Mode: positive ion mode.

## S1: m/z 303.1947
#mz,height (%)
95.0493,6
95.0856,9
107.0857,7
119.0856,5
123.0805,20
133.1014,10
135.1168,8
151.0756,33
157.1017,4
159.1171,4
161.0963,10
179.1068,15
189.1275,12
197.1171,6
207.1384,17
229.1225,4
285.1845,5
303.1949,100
The ion is C19H27O3+. Estimated probability 1.00. Retention 573 s.
Peaks: 95.0493 C6H7O+; 95.0856 C7H11+; 107.0857 C8H11+; 119.0856 C9H11+; 123.0805 C8H11O+; 135.1168 C10H15+; 151.0756 C9H11O2+; 157.1017 C12H13+; 159.1171 C12H15+; 161.0963 C11H13O+; 179.1068 C11H15O2+; 189.1275 C13H17O+; 197.1171 C11H17O3+; 207.1384 C13H19O2+ (C6H8O lost); 229.1225 C15H17O2+ (C4H10O lost); 285.1845 C19H25O2+ (H2O lost); 303.1949 C19H27O3+ precursor

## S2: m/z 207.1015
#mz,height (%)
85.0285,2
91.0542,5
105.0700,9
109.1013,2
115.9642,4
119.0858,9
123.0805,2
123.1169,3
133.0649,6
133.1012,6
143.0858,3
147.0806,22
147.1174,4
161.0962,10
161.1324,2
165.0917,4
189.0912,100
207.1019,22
Likely formula C12H14O3 ([M+H]+, ion C12H15O3+). Estimated probability 0.87. Retention 564 s.
Peaks: 91.0542 C7H7+; 105.0700 C8H9+; 119.0858 C9H11+ (C3H4O3 lost); 133.0649 C9H9O+ (C3H6O2 lost); 147.0806 C10H11O+ (C2H4O2 lost); 161.0962 C11H13O+ (CH2O2 lost); 165.0917 C10H13O2+ (C2H2O lost); 189.0912 C12H13O2+ (H2O lost); 207.1019 C12H15O3+ precursor

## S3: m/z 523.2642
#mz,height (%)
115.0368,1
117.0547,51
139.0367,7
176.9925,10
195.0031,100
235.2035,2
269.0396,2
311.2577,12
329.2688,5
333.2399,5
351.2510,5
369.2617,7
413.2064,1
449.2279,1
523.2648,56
Likely formula C22H45O10P ([M+Na]+, ion C22H45NaO10P+). Likely class: Glycerophospholipids. Estimated probability 0.98. Retention 587 s.
Peaks: 117.0547 C5H9O3+; 139.0367 C5H8NaO3+; 176.9925 C3H7NaO5P+; 195.0031 C3H9NaO6P+; 311.2577 C19H35O3+; 329.2688 C19H37O4+; 351.2510 C19H36NaO4+; 369.2617 C19H38NaO5+; 523.2648 C22H45NaO10P+ precursor

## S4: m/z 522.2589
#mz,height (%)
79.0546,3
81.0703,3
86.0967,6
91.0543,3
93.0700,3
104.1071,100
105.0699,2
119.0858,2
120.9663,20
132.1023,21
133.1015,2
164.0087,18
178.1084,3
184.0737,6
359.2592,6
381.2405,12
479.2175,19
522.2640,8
The ion is C25H42NNaO7P+. Likely class: Glycerophospholipids. Estimated probability 0.96. Retention 580 s.
Peaks: 86.0967 C5H12N+; 104.1071 C5H14NO+; 132.1023 C6H14NO2+; 164.0087 C2H8NNaO4P+; 359.2592 C23H35O3+; 479.2175 C23H37NaO7P+ (C2H5N lost); 522.2640 C25H42NNaO7P+ precursor

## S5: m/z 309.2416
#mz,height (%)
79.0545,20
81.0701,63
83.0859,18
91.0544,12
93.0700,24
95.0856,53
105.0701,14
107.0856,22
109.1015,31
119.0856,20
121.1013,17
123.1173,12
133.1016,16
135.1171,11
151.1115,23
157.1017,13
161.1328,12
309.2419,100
The ion is C19H33O3+. May be an in-source fragment. Estimated probability 1.00. Retention 573 s.
Peaks: 79.0545 C6H7+; 81.0701 C6H9+; 83.0859 C6H11+; 91.0544 C7H7+; 93.0700 C7H9+; 95.0856 C7H11+; 105.0701 C8H9+; 107.0856 C8H11+; 109.1015 C8H13+; 119.0856 C9H11+; 121.1013 C9H13+; 123.1173 C9H15+; 135.1171 C10H15+; 151.1115 C10H15O+; 157.1017 C12H13+; 161.1328 C12H17+; 309.2419 C19H33O3+ precursor

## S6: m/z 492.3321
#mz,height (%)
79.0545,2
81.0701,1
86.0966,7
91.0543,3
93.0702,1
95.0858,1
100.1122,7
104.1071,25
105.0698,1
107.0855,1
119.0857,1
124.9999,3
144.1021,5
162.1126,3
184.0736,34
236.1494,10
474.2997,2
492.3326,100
Lipid: LDGTS 18:5 (C28H45NO6, [M+H]+). Double-bond position and branching are not determined. Retention 575 s.
Peaks: 79.0545 C6H7+; 81.0701 C6H9+; 91.0543 C7H7+; 93.0702 C7H9+; 100.1122 C6H14N+; 105.0698 C8H9+; 144.1021 C7H14NO2+; 162.1126 C7H16NO3+; 236.1494 C10H22NO5+; 492.3326 C28H46NO6+ precursor

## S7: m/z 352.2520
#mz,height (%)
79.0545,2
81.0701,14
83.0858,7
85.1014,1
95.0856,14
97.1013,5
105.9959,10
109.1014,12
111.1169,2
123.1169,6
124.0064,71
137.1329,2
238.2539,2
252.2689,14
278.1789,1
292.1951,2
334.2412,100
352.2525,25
Likely formula C17H37NO4S ([M+H]+, ion C17H38NO4S+). Likely class: Organic sulfonic acids and derivatives. Estimated probability 0.99. Retention 584 s.
Peaks: 81.0701 C6H9+; 83.0858 C6H11+; 95.0856 C7H11+; 97.1013 C7H13+; 105.9959 C2H4NO2S+; 109.1014 C8H13+; 123.1169 C9H15+; 124.0064 C2H6NO3S+; 252.2689 C17H34N+ (H4O4S lost); 334.2412 C17H36NO3S+ (H2O lost); 352.2525 C17H38NO4S+ precursor
Possible structures for C17H37NO4S [M+H]+ (probability): Capnine, CC(C)CCCCCCCCCCCC(O)C(N)CS(=O)(=O)O (30%); CCCCCCCCCCCCCCC(O)C(N)CS(=O)(=O)O (in silico) (8%); other (62%)

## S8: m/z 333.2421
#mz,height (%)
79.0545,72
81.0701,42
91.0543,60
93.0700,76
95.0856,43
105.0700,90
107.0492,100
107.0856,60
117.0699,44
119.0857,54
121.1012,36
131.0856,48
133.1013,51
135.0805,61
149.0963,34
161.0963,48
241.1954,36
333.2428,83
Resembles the [M+H]+ spectrum of 7-ethenyl-1,4a,7-trimethyl-6-oxo-2,3,4,8,8a,9,10,10a-octahydrophenanthrene-1-carboxylic acid (C=CC1(C)CC2CCC3C(C)(C(=O)O)CCCC3(C)C2=CC1=O, m/z 317.2111); the precursor differs by +CH4. That gives C21H32O3 ([M+H]+). The scaffold is a hypothesis. Retention 586 s.
Peaks: 79.0545 C6H7+; 81.0701 C6H9+; 91.0543 C7H7+; 93.0700 C7H9+; 95.0856 C7H11+; 105.0700 C8H9+; 107.0492 C7H7O+; 107.0856 C8H11+; 117.0699 C9H9+; 119.0857 C9H11+; 121.1012 C9H13+; 131.0856 C10H11+; 135.0805 C9H11O+; 149.0963 C10H13O+; 333.2428 C21H33O3+ precursor

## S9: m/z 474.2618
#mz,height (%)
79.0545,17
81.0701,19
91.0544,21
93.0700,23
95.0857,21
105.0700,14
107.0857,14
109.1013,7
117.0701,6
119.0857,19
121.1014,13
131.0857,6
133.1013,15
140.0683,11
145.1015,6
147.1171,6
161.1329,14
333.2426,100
Level 3: LPE 18:4 | C23H40NO7P | [M+H]+. Double-bond position and branching are not determined. Retention 562 s.
Peaks: 79.0545 C6H7+; 81.0701 C6H9+; 91.0544 C7H7+; 93.0700 C7H9+; 95.0857 C7H11+; 105.0700 C8H9+; 107.0857 C8H11+; 109.1013 C8H13+; 117.0701 C9H9+; 119.0857 C9H11+; 121.1014 C9H13+; 131.0857 C10H11+; 147.1171 C11H15+; 161.1329 C12H17+; 333.2426 C21H33O3+

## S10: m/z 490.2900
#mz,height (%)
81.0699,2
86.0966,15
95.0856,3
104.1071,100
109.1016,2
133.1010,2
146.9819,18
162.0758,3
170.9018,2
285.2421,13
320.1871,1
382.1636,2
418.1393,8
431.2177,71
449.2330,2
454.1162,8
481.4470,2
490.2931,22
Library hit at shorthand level: LPC 14:0 | C22H46NO7P | [M+Na]+. The spectrum gives chain length, not branching or attachment site. Belongs to lysophosphatidylcholine. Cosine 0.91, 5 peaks. Retention 582 s.
Peaks: 86.0966 C5H12N+; 104.1071 C5H14NO+; 146.9819 C2H5NaO4P+; 285.2421 C17H33O3+; 431.2177 C19H37NaO7P+ (C3H9N lost); 490.2931 C22H46NNaO7P+ precursor

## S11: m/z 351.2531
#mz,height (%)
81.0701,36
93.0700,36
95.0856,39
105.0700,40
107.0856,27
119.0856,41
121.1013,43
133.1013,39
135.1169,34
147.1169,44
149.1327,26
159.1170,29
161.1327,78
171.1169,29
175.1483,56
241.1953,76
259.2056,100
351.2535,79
The ion is C21H35O4+. Estimated probability 1.00. Retention 587 s.
Peaks: 81.0701 C6H9+; 93.0700 C7H9+; 95.0856 C7H11+; 105.0700 C8H9+; 107.0856 C8H11+; 119.0856 C9H11+; 121.1013 C9H13+; 135.1169 C10H15+; 147.1169 C11H15+; 149.1327 C11H17+; 159.1170 C12H15+; 161.1327 C12H17+; 171.1169 C13H15+; 175.1483 C13H19+; 241.1953 C18H25+; 259.2056 C18H27O+ (C3H8O3 lost); 351.2535 C21H35O4+ precursor

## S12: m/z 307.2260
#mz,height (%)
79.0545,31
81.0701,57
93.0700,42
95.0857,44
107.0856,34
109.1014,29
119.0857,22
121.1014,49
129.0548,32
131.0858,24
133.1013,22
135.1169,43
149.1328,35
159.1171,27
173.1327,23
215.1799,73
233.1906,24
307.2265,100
The ion is C19H31O3+. Estimated probability 0.96. Retention 571 s.
Peaks: 79.0545 C6H7+; 81.0701 C6H9+; 93.0700 C7H9+; 95.0857 C7H11+; 107.0856 C8H11+; 109.1014 C8H13+; 119.0857 C9H11+; 121.1014 C9H13+; 129.0548 C6H9O3+; 131.0858 C10H11+; 135.1169 C10H15+; 149.1328 C11H17+; 159.1171 C12H15+; 173.1327 C13H17+; 215.1799 C16H23+ (C3H8O3 lost); 233.1906 C16H25O+ (C3H6O2 lost); 307.2265 C19H31O3+ precursor

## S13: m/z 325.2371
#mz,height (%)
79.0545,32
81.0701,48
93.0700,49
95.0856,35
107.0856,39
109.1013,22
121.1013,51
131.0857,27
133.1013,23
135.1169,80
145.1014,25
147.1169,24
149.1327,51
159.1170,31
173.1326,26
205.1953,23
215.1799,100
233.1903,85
The ion is C19H33O4+. Estimated probability 1.00. Retention 577 s.
Peaks: 79.0545 C6H7+; 81.0701 C6H9+; 93.0700 C7H9+; 95.0856 C7H11+; 107.0856 C8H11+; 109.1013 C8H13+; 121.1013 C9H13+; 131.0857 C10H11+; 135.1169 C10H15+; 147.1169 C11H15+; 149.1327 C11H17+; 159.1170 C12H15+; 173.1326 C13H17+; 205.1953 C15H25+; 215.1799 C16H23+; 233.1903 C16H25O+ (C3H8O3 lost)

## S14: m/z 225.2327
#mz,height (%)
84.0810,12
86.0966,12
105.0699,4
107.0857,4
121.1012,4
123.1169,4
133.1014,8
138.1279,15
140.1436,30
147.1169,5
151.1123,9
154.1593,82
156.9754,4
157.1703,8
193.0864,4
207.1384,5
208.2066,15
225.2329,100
Likely formula C14H28N2 ([M+H]+, ion C14H29N2+). Estimated probability 0.92. Retention 572 s.
Peaks: 84.0810 C5H10N+; 86.0966 C5H12N+; 105.0699 C8H9+; 107.0857 C8H11+; 121.1012 C9H13+; 123.1169 C9H15+; 138.1279 C9H16N+ (C5H13N lost); 140.1436 C9H18N+ (C5H11N lost); 154.1593 C10H20N+ (C4H9N lost); 157.1703 C9H21N2+ (C5H8 lost); 208.2066 C14H26N+ (NH3 lost); 225.2329 C14H29N2+ precursor

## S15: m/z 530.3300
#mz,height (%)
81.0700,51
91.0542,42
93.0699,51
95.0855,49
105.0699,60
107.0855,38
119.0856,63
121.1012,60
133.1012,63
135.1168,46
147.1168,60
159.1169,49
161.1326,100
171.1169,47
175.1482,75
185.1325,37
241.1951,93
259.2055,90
Likely formula C27H44O9 ([M+NH4]+, ion C27H48NO9+). Estimated probability 0.97. Retention 586 s.
Peaks: 81.0700 C6H9+; 91.0542 C7H7+; 93.0699 C7H9+; 95.0855 C7H11+; 105.0699 C8H9+; 107.0855 C8H11+; 119.0856 C9H11+; 121.1012 C9H13+; 135.1168 C10H15+; 147.1168 C11H15+; 159.1169 C12H15+; 161.1326 C12H17+; 171.1169 C13H15+; 175.1482 C13H19+; 185.1325 C14H17+; 241.1951 C18H25+; 259.2055 C18H27O+

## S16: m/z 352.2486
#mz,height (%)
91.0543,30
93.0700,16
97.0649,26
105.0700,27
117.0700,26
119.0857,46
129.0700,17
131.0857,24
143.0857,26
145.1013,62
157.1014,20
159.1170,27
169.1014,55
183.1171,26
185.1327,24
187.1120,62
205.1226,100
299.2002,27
Likely formula C20H30O4 ([M+NH4]+, ion C20H34NO4+). Estimated probability 0.99. Retention 556 s.
Peaks: 91.0543 C7H7+; 93.0700 C7H9+; 97.0649 C6H9O+; 105.0700 C8H9+; 117.0700 C9H9+; 119.0857 C9H11+; 129.0700 C10H9+; 131.0857 C10H11+; 143.0857 C11H11+; 157.1014 C12H13+; 159.1170 C12H15+; 169.1014 C13H13+; 183.1171 C14H15+; 185.1327 C14H17+; 187.1120 C13H15O+; 205.1226 C13H17O2+; 299.2002 C20H27O2+ (2 H2O + NH3 lost)

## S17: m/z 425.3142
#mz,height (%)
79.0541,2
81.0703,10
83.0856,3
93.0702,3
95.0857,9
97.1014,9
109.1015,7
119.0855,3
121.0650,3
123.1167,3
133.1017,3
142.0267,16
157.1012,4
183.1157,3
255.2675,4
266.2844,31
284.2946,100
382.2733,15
Likely formula C20H45N2O5P ([M+H]+, ion C20H46N2O5P+). Likely class: Organic phosphoric acids and derivatives. Estimated probability 0.93. Retention 555 s.
Peaks: 81.0703 C6H9+; 95.0857 C7H11+; 97.1014 C7H13+; 109.1015 C8H13+; 142.0267 C2H9NO4P+; 266.2844 C18H36N+; 284.2946 C18H38NO+; 382.2733 C18H41NO5P+ (C2H5N lost)
Possible structures for C20H45N2O5P [M+H]+ (probability): CCCCCCCCCCCCCCCC(O)C(N)COP(=O)(O)OCCN (in silico) (19%); other (81%)

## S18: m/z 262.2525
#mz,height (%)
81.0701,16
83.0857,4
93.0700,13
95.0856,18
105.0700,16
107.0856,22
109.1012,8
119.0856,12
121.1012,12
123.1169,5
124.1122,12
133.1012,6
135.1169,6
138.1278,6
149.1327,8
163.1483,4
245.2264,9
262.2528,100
The ion is C18H32N+. Estimated probability 1.00. Retention 564 s.
Peaks: 81.0701 C6H9+; 83.0857 C6H11+; 93.0700 C7H9+; 95.0856 C7H11+; 105.0700 C8H9+; 107.0856 C8H11+; 109.1012 C8H13+; 119.0856 C9H11+; 121.1012 C9H13+; 123.1169 C9H15+; 124.1122 C8H14N+; 135.1169 C10H15+; 138.1278 C9H16N+; 149.1327 C11H17+; 163.1483 C12H19+ (C6H13N lost); 245.2264 C18H29+ (NH3 lost); 262.2528 C18H32N+ precursor

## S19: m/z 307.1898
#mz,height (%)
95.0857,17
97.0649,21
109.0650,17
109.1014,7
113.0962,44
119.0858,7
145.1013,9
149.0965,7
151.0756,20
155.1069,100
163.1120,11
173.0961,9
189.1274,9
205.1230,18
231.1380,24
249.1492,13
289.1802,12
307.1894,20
The ion is C18H27O4+. Estimated probability 1.00. Retention 552 s.
Peaks: 95.0857 C7H11+; 97.0649 C6H9O+; 109.0650 C7H9O+; 109.1014 C8H13+; 113.0962 C7H13O+; 119.0858 C9H11+; 149.0965 C10H13O+; 151.0756 C9H11O2+; 155.1069 C9H15O2+; 163.1120 C11H15O+; 173.0961 C12H13O+; 189.1274 C13H17O+; 205.1230 C13H17O2+; 231.1380 C15H19O2+ (C3H8O2 lost); 249.1492 C15H21O3+ (C3H6O lost); 289.1802 C18H25O3+ (H2O lost); 307.1894 C18H27O4+ precursor

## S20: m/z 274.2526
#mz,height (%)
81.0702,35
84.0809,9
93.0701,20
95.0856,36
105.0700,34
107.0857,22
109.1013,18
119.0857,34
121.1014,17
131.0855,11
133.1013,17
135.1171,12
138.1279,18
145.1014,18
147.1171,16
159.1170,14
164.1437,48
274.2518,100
Likely formula C19H31N ([M+H]+, ion C19H32N+). Estimated probability 0.75. Retention 566 s.
Peaks: 81.0702 C6H9+; 84.0809 C5H10N+; 93.0701 C7H9+; 95.0856 C7H11+; 105.0700 C8H9+; 107.0857 C8H11+; 109.1013 C8H13+; 119.0857 C9H11+; 121.1014 C9H13+; 131.0855 C10H11+; 135.1171 C10H15+; 138.1279 C9H16N+; 147.1171 C11H15+; 159.1170 C12H15+; 164.1437 C11H18N+; 274.2518 C19H32N+ precursor

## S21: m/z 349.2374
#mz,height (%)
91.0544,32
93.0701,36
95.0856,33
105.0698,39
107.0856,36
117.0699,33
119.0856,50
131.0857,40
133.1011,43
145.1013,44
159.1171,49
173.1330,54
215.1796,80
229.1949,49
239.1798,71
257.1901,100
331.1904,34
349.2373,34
The ion is C21H33O4+. Estimated probability 1.00. Retention 556 s.
Peaks: 91.0544 C7H7+; 93.0701 C7H9+; 95.0856 C7H11+; 105.0698 C8H9+; 107.0856 C8H11+; 117.0699 C9H9+; 119.0856 C9H11+; 131.0857 C10H11+; 159.1171 C12H15+; 173.1330 C13H17+; 215.1796 C16H23+; 229.1949 C17H25+; 239.1798 C18H23+; 257.1901 C18H25O+ (C3H8O3 lost); 349.2373 C21H33O4+ precursor

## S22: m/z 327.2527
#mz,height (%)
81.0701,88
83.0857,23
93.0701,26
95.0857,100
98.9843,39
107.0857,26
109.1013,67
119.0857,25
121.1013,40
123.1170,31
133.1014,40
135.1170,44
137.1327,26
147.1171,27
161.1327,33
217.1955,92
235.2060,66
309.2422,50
The ion is C19H35O4+. Estimated probability 1.00. Retention 557 s.
Peaks: 81.0701 C6H9+; 83.0857 C6H11+; 93.0701 C7H9+; 95.0857 C7H11+; 107.0857 C8H11+; 109.1013 C8H13+; 119.0857 C9H11+; 121.1013 C9H13+; 123.1170 C9H15+; 135.1170 C10H15+; 137.1327 C10H17+; 147.1171 C11H15+; 161.1327 C12H17+; 217.1955 C16H25+; 235.2060 C16H27O+ (C3H8O3 lost); 309.2422 C19H33O3+ (H2O lost)

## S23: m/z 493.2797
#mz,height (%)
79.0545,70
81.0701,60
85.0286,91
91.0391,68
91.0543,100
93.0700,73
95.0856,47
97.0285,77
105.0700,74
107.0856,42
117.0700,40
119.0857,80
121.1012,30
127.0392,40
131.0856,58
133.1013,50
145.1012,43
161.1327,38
The ion is C27H41O8+. Estimated probability 0.97. Retention 579 s.
Peaks: 79.0545 C6H7+; 81.0701 C6H9+; 85.0286 C4H5O2+; 91.0391 C3H7O3+; 91.0543 C7H7+; 93.0700 C7H9+; 95.0856 C7H11+; 97.0285 C5H5O2+; 105.0700 C8H9+; 107.0856 C8H11+; 117.0700 C9H9+; 119.0857 C9H11+; 121.1012 C9H13+; 127.0392 C6H7O3+; 131.0856 C10H11+; 161.1327 C12H17+

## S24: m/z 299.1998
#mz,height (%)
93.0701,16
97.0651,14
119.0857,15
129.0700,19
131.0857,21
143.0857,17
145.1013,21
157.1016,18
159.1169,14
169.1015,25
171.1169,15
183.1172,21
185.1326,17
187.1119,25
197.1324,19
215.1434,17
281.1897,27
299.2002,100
The ion is C20H27O2+. Estimated probability 1.00. Retention 556 s.
Peaks: 93.0701 C7H9+; 97.0651 C6H9O+; 119.0857 C9H11+; 129.0700 C10H9+; 131.0857 C10H11+; 143.0857 C11H11+; 157.1016 C12H13+; 159.1169 C12H15+; 169.1015 C13H13+; 171.1169 C13H15+; 183.1172 C14H15+; 185.1326 C14H17+; 187.1119 C13H15O+; 197.1324 C15H17+; 215.1434 C15H19O+ (C5H8O lost); 281.1897 C20H25O+ (H2O lost); 299.2002 C20H27O2+ precursor

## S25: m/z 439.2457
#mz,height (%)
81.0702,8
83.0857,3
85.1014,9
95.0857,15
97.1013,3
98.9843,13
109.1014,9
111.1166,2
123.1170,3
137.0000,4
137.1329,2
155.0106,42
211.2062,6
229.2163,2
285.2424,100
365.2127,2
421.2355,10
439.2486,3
The ion is C20H40O8P+. Likely class: Glycerophospholipids. Estimated probability 0.97. Retention 584 s.
Peaks: 81.0702 C6H9+; 85.1014 C6H13+; 95.0857 C7H11+; 98.9843 H4O4P+; 109.1014 C8H13+; 155.0106 C3H8O5P+; 211.2062 C14H27O+; 285.2424 C17H33O3+; 421.2355 C20H38O7P+ (H2O lost); 439.2486 C20H40O8P+ precursor

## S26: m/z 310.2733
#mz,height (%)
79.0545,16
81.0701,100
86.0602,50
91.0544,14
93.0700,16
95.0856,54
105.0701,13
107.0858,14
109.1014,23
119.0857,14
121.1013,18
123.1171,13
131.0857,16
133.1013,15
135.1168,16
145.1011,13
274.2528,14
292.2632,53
The ion is C19H36NO2+. Estimated probability 1.00. Retention 581 s.
Peaks: 79.0545 C6H7+; 81.0701 C6H9+; 86.0602 C4H8NO+; 91.0544 C7H7+; 93.0700 C7H9+; 95.0856 C7H11+; 105.0701 C8H9+; 107.0858 C8H11+; 109.1014 C8H13+; 119.0857 C9H11+; 121.1013 C9H13+; 123.1171 C9H15+; 131.0857 C10H11+; 135.1168 C10H15+; 274.2528 C19H32N+ (2 H2O lost); 292.2632 C19H34NO+ (H2O lost)

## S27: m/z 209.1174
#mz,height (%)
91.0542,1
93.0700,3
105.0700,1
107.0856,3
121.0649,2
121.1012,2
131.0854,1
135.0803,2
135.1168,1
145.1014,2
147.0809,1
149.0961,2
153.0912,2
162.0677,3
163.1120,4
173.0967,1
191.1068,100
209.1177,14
Likely formula C12H16O3 ([M+H]+, ion C12H17O3+). Estimated probability 0.98. Retention 574 s.
Peaks: 163.1120 C11H15O+ (CH2O2 lost); 191.1068 C12H15O2+ (H2O lost); 209.1177 C12H17O3+ precursor

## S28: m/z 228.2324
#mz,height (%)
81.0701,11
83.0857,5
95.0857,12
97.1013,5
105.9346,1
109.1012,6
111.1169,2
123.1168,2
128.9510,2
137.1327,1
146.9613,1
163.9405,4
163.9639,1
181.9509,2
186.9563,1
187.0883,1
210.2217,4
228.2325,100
Likely formula C14H29NO ([M+H]+, ion C14H30NO+). Estimated probability 0.85. Retention 561 s.
Peaks: 81.0701 C6H9+; 83.0857 C6H11+; 95.0857 C7H11+; 97.1013 C7H13+; 109.1012 C8H13+; 111.1169 C8H15+; 123.1168 C9H15+; 210.2217 C14H28N+ (H2O lost); 228.2325 C14H30NO+ precursor

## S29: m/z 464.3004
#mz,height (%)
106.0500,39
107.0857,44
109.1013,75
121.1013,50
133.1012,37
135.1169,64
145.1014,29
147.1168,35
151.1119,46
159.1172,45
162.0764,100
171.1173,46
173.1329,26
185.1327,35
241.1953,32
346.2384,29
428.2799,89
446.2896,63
The ion is C26H42NO6+. Estimated probability 1.00. Retention 570 s.
Peaks: 106.0500 C3H8NO3+; 107.0857 C8H11+; 109.1013 C8H13+; 121.1013 C9H13+; 135.1169 C10H15+; 147.1168 C11H15+; 151.1119 C10H15O+; 159.1172 C12H15+; 162.0764 C6H12NO4+; 171.1173 C13H15+; 173.1329 C13H17+; 185.1327 C14H17+; 241.1953 C18H25+; 346.2384 C21H32NO3+; 428.2799 C26H38NO4+ (2 H2O lost); 446.2896 C26H40NO5+ (H2O lost)

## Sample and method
Source given for the study: environmental samples
Instrument: Q Exactive
Extract: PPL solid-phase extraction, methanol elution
Latitude and longitude as deposited: 34.85 N, 121.57 W
Material: seawater dissolved organic matter
Method: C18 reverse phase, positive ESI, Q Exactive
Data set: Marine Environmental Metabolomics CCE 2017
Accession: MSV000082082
